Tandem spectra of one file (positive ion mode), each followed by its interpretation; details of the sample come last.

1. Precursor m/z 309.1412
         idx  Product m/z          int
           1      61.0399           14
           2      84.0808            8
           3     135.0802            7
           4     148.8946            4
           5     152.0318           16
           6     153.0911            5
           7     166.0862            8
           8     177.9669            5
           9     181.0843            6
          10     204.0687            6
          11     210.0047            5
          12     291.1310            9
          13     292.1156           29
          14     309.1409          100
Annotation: The ion is C13H22N2NaO5+. Likely class: Carboxylic acids and derivatives. tR 1.0 min.
Assigned peaks: 84.0808 C5H10N+ | 135.0802 C9H11O+ | 152.0318 C5H7NNaO3+ | 153.0911 C9H13O2+ | 166.0862 C9H12NO2+ | 181.0843 C8H14NaO3+ | 291.1310 C13H20N2NaO4+ (H2O lost) | 292.1156 C13H19NNaO5+ (NH3 lost) | 309.1409 precursor

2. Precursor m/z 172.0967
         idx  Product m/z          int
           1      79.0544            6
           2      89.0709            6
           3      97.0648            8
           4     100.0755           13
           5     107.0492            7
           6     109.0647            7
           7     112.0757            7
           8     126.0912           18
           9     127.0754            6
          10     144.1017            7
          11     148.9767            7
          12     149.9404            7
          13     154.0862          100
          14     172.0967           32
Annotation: The ion is C8H14NO3+. tR 1.0 min.
Assigned peaks: 79.0544 C6H7+ (C2H7NO3 lost) | 97.0648 C6H9O+ (C2H5NO2 lost) | 100.0755 C5H10NO+ (C3H4O2 lost) | 107.0492 C7H7O+ (CH7NO2 lost) | 109.0647 C7H9O+ (CH5NO2 lost) | 112.0757 C6H10NO+ (C2H4O2 lost) | 126.0912 C7H12NO+ (CH2O2 lost) | 127.0754 C7H11O2+ (CH3NO lost) | 144.1017 C7H14NO2+ (CO lost) | 154.0862 C8H12NO2+ (H2O lost) | 172.0967 precursor

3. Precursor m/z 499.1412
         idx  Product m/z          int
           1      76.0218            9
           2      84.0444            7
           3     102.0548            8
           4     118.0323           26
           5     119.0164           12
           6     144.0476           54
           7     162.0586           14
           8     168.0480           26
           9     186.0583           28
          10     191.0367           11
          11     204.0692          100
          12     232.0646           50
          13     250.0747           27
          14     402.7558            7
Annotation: The ion is C18H31N2O10S2+. Likely class: Carboxylic acids and derivatives. tR 1.0 min.
Assigned peaks: 76.0218 C2H6NS+ | 84.0444 C4H6NO+ | 102.0548 C4H8NO2+ | 118.0323 C4H8NOS+ | 119.0164 C4H7O2S+ | 144.0476 C6H10NOS+ | 162.0586 C6H12NO2S+ | 168.0480 C8H10NOS+ | 186.0583 C8H12NO2S+ | 191.0367 C7H11O4S+ | 204.0692 C8H14NO3S+ | 232.0646 C9H14NO4S+ | 250.0747 C9H16NO5S+

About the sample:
Source: Homo sapiens
Mass spectrometer: Q Exactive
Material: urine
Method: C18 RP-UHPLC, positive mode, Q Exactive
Dataset: IIN - Seed Urine Data
Repository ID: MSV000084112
